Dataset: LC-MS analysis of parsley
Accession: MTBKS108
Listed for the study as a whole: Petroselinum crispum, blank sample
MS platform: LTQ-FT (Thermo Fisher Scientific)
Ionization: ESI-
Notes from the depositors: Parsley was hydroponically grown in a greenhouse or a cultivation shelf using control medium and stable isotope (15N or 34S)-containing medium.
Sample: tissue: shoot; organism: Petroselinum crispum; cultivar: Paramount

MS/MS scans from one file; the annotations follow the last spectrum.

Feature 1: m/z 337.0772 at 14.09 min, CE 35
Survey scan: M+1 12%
≤ 10 % | 157.0143
> 40 % | 277.0565 [C10H13O9- (C2H4O2 lost)]
Feature 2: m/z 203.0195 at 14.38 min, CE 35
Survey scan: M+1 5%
≤ 10 % | 69.0345,87.0086,99.0087,115.0037,129.0193,140.9954,166.9985
10–40 % | 97.0295 [C5H5O2-],159.0299 [C6H7O5- (CO2 lost)],185.0091 [C7H5O6- (H2O lost)]
> 40 % | 141.0193 [C6H5O4- (CH2O3 lost)],203.0197 [precursor]
Feature 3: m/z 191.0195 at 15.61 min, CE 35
≤ 10 % | 129.0193,130.9986,154.9988,173.0456,174.0126
10–40 % | 111.0087 [C5H3O3- (CH4O4 lost)]
> 40 % | 173.0091 [C6H5O6- (H2O lost)],191.0196 [precursor]
Feature 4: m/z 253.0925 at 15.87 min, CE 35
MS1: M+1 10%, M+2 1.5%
≤ 10 % | 58.0346,62.0677,62.0723,72.9937,73.0926,73.0971,74.0607,74.0658,74.0708,75.0484,75.9298,85.0926,85.1028,86.9235,86.9267,90.9725,104.0557,104.0589,104.0766,105.0036,126.0003,126.0107,147.8174,151.8321,151.8762,157.8170,201.0948,207.0512 [C7H11O7- (C2H6O lost)],211.1992,214.2626,218.9777,226.8858,238.0578,238.0706,238.1248
> 40 % | 207.0872 [C8H15O6- (CH2O2 lost)]
Feature 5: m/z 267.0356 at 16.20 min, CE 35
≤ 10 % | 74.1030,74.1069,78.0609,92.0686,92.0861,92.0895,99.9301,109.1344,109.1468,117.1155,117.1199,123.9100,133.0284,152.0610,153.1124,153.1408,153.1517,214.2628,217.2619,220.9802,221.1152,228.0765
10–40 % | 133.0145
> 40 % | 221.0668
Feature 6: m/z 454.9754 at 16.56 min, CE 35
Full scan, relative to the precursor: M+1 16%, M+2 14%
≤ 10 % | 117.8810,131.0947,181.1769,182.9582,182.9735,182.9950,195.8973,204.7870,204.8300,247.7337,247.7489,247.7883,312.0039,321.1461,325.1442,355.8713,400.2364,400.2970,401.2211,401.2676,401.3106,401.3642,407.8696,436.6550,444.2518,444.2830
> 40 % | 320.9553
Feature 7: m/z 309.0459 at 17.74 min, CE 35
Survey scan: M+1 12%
≤ 10 % | 80.9512,115.0037,137.8939,175.0254 [C6H7O6-],290.9814
> 40 % | 133.0143 [C4H5O5-]
Feature 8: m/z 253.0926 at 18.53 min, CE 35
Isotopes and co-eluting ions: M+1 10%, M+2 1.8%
≤ 10 % | 55.9589,59.9857,66.9414,69.0752,76.0234,82.9751,82.9769,93.9913,99.8751,114.9122,119.0319,121.0145,121.0395,129.8312,131.9996,138.0258,161.8946,161.9019,178.9334,189.7888,189.8004,195.1243,195.1306,207.9948,208.0039
> 40 % | 207.0872 [C8H15O6- (CH2O2 lost)]
Feature 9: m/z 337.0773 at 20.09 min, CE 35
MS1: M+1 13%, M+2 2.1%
≤ 10 % | 157.0144
> 40 % | 277.0564 [C10H13O9- (C2H4O2 lost)]
Feature 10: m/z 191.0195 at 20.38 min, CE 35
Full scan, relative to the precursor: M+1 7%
≤ 10 % | 129.0192,130.9985,146.9384,154.9989,173.0455,174.0120
10–40 % | 111.0087 [C5H3O3- (CH4O4 lost)]
> 40 % | 173.0091 [C6H5O6- (H2O lost)],191.0196 [precursor]
Feature 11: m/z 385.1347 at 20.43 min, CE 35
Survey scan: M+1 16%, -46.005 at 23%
> 40 % | 339.1296 [C13H23O10- (CH2O2 lost)]
Feature 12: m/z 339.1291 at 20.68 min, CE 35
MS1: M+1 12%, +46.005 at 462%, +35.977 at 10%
≤ 10 % | 143.0350,149.0455,208.0908,233.0668,293.0882
10–40 % | 161.0455 [C6H9O5-]
> 40 % | 207.0873 [C8H15O6-]
Feature 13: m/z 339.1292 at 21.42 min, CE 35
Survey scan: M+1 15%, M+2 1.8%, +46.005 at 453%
≤ 10 % | 143.0350,149.0455,208.0907,233.0667,293.0875
10–40 % | 161.0455 [C6H9O5-]
> 40 % | 207.0873 [C8H15O6-]
Feature 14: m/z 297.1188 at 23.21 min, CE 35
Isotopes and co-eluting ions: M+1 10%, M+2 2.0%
≤ 10 % | 252.1169
> 40 % | 251.1135 [C10H19O7- (CH2O2 lost)]
Feature 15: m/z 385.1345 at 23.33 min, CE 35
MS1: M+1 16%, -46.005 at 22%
10–40 % | 340.1339
> 40 % | 339.1298 [C13H23O10- (CH2O2 lost)]
Feature 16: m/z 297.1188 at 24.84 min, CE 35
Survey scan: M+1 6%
≤ 10 % | 75.9910
> 40 % | 251.1136 [C10H19O7- (CH2O2 lost)]
Feature 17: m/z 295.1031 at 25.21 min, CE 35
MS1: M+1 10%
≤ 10 % | 73.0507,87.8878,89.0223,89.0244 [C3H5O3-],101.0577,131.9573,133.9659,133.9814,147.9888,148.0410,154.0660,154.1176,157.1711,161.0453 [C6H9O5-],184.0057,186.9529,194.1470,227.2258,227.2601,230.8627,246.2805,249.2039,260.3274,263.8616,283.0846
10–40 % | 101.0243 [C4H5O3-],113.0244 [C5H5O3-],119.0349 [C4H7O4-],131.0350 [C5H7O4-],133.0506 [C5H9O4-],149.0455 [C5H9O5-],179.0561 [C6H11O6-],250.1010,295.1030 [precursor]
> 40 % | 143.0350 [C6H7O4-],249.0978 [C10H17O7- (CH2O2 lost)]
Feature 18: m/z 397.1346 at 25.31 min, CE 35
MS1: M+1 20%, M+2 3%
≤ 10 % | 143.0348,143.1653,152.1282,182.1073,221.0670,261.0980 [C11H17O7-],261.7415,268.3115,279.0439,279.1071,331.0867,336.8378,337.0758,337.1842,337.2840,351.0975,351.1359,351.1641,361.1141 [C15H21O10- (2 H2O lost)],371.3992,378.8420,379.0589,379.2851,391.1236,391.3102,392.0724,393.1184,394.8370
10–40 % | 159.0297 [C6H7O5-],221.1031 [C9H17O6-],335.1342 [C14H23O9- (CH2O3 lost)]
> 40 % | 157.0142 [C6H5O5-],161.0454 [C6H9O5-],175.0247 [C6H7O6-],337.1137 [C13H21O10- (C2H4O2 lost)],379.1245 [C15H23O11- (H2O lost)]

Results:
1 (337.0772): Composition C12H17O11-; not identified further.
2 (203.0195): Likely formula C7H8O7 ([M-H]-, ion C7H7O7-). Estimated probability 0.99.
3 (191.0195): Composition C6H7O7-; not identified further. Estimated probability 1.00.
4 (253.0925): Composition C9H17O8-; not identified further.
5 (267.0356): Not annotated.
6 (454.9754): No confident match or formula.
7 (309.0459): Tentative composition C10H13O11-. Estimated probability 0.66.
8 (253.0926): Composition C9H17O8-; not identified further. Estimated probability 0.92.
9 (337.0773): Composition C12H17O11-; not identified further. Estimated probability 0.99.
10 (191.0195): Composition C6H7O7-; not identified further.
Possible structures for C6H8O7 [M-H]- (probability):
Citric acid, O=C(O)CC(O)(CC(=O)O)C(=O)O (7%)
Isocitric acid, O=C(O)CC(C(=O)O)C(O)C(=O)O (7%)
Glucaro-1,4-lactone, O=C1OC(C(O)C(=O)O)C(O)C1O (6%)
other (80%)
11 (385.1347): Composition C14H25O12-; not identified further. This ion alone may not settle the call. Estimated probability 0.93.
12 (339.1291): Composition C13H23O10-; not identified further.
13 (339.1292): Composition C13H23O10-; not identified further. Class: Organooxygen compounds.
14 (297.1188): Composition C11H21O9-; not identified further.
15 (385.1345): Composition C14H25O12-; not identified further. This ion alone may not settle the call.
16 (297.1188): Composition C11H21O9-; not identified further.
17 (295.1031): Composition C11H19O9-; not identified further. Estimated probability 0.99.
18 (397.1346): Composition C15H25O12-; not identified further.
